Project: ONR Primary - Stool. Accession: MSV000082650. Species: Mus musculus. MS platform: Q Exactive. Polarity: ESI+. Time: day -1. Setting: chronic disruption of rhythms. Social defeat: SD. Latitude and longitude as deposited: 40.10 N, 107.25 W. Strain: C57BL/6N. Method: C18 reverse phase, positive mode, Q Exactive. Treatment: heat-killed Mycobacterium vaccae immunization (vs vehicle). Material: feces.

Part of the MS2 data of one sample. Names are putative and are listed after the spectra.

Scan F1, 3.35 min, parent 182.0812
**up to 10%** 73.980; 126.091 [C7H12NO+ loss of C2O2]; 161.060
**over 30%** 136.076 [C8H10NO+ loss of CH2O2]; 164.070 [C9H10NO2+ loss of H2O]
Scan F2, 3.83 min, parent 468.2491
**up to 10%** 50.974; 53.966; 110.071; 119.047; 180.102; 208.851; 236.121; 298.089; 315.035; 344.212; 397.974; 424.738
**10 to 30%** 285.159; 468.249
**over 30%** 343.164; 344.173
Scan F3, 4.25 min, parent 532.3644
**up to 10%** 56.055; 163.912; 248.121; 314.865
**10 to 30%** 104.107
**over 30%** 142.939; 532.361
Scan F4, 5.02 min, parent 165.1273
**up to 10%** 79.054 [C6H7+ loss of C5H10O]; 95.085 [C7H11+ loss of C4H6O]; 109.065 [C7H9O+ loss of C4H8]; 115.964; 124.087; 148.087
**10 to 30%** 67.055 [C5H7+ loss of C6H10O]; 81.070 [C6H9+ loss of C5H8O]; 91.054 [C7H7+ loss of C4H10O]; 93.070 [C7H9+ loss of C4H8O]; 97.065 [C6H9O+ loss of C5H8]; 107.085 [C8H11+ loss of C3H6O]; 119.086 [C9H11+ loss of C2H6O]
**over 30%** 105.070 [C8H9+ loss of C3H8O]; 121.101 [C9H13+ loss of C2H4O]; 142.967; 147.117 [C11H15+ loss of H2O]; 165.127 [C11H17O+ precursor]
Scan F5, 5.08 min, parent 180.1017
**up to 10%** 56.965; 72.937; 90.948; 97.991; 110.096 [C7H12N+ loss of C3H2O2]; 116.002; 116.972; 121.089 [C8H11N+•]; 134.012; 134.096 [C9H12N+ loss of CH2O2]; 136.112 [C9H14N+ loss of CO2]; 138.959; 139.988; 156.970; 162.092 [C10H12NO+ loss of H2O]
**10 to 30%** 120.081 [C8H10N+ loss of C2H4O2]; 138.091 [C8H12NO+ loss of C2H2O]
**over 30%** 180.102 [C10H14NO2+ precursor]
Scan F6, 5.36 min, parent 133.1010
**up to 10%** 92.900; 106.073; 131.086
**10 to 30%** 91.054 [C7H7+ loss of C3H6]
**over 30%** 105.070 [C8H9+ loss of C2H4]; 133.101 [C10H13+ precursor]
Scan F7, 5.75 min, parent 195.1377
**up to 10%** 55.055; 58.066; 79.054 [C6H7+ loss of C6H12O2]; 101.060 [C5H9O2+ loss of C7H10]; 121.065 [C8H9O+ loss of C4H10O]; 121.101 [C9H13+ loss of C3H6O2]; 135.081 [C9H11O+ loss of C3H8O]
**10 to 30%** 95.086 [C7H11+ loss of C5H8O2]; 107.086 [C8H11+ loss of C4H8O2]; 133.101 [C10H13+ loss of C2H6O2]; 135.044; 149.132 [C11H17+ loss of CH2O2]; 159.117 [C12H15+ loss of 2 H2O]; 195.138 [C12H19O2+ precursor]
**over 30%** 81.070 [C6H9+ loss of C6H10O2]; 93.070 [C7H9+ loss of C5H10O2]; 135.117 [C10H15+ loss of C2H4O2]; 177.127 [C12H17O+ loss of H2O]
Scan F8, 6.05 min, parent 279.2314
**up to 10%** 69.070 [C5H9+]; 83.085 [C6H11+ loss of C12H20O2]; 93.070 [C7H9+ loss of C11H22O2]; 107.085 [C8H11+ loss of C10H20O2]; 121.101 [C9H13+ loss of C9H18O2]; 135.117 [C10H15+ loss of C8H16O2]; 151.149 [C11H19+ loss of C7H12O2]; 159.117; 173.133; 223.169 [C14H23O2+ loss of C4H8]
**10 to 30%** 80.948; 123.117 [C9H15+ loss of C9H16O2]; 137.132 [C10H17+ loss of C8H14O2]
**over 30%** 67.055 [C5H7+]; 81.070 [C6H9+ loss of C12H22O2]; 95.086 [C7H11+ loss of C11H20O2]; 109.101 [C8H13+ loss of C10H18O2]; 279.232 [C18H31O2+ precursor]

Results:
F1 (182.0812): Ion C9H12NO3+, likely [M+H]+ of C9H11NO3; structure open.
F2 (468.2491): No confident match or formula.
F3 (532.3644): No confident match or formula.
F4 (165.1273): Composition C11H17O+; not identified further. Estimated probability 1.00.
F5 (180.1017): Composition C10H14NO2+; not identified further.
F6 (133.1010): Composition C10H13+; not identified further. Estimated probability 1.00.
F7 (195.1377): Composition C12H19O2+; not identified further. Likely class: Lactones. Estimated probability 1.00.
F8 (279.2314): Composition C18H31O2+; not identified further. Likely class: Fatty Acyls. Estimated probability 1.00.
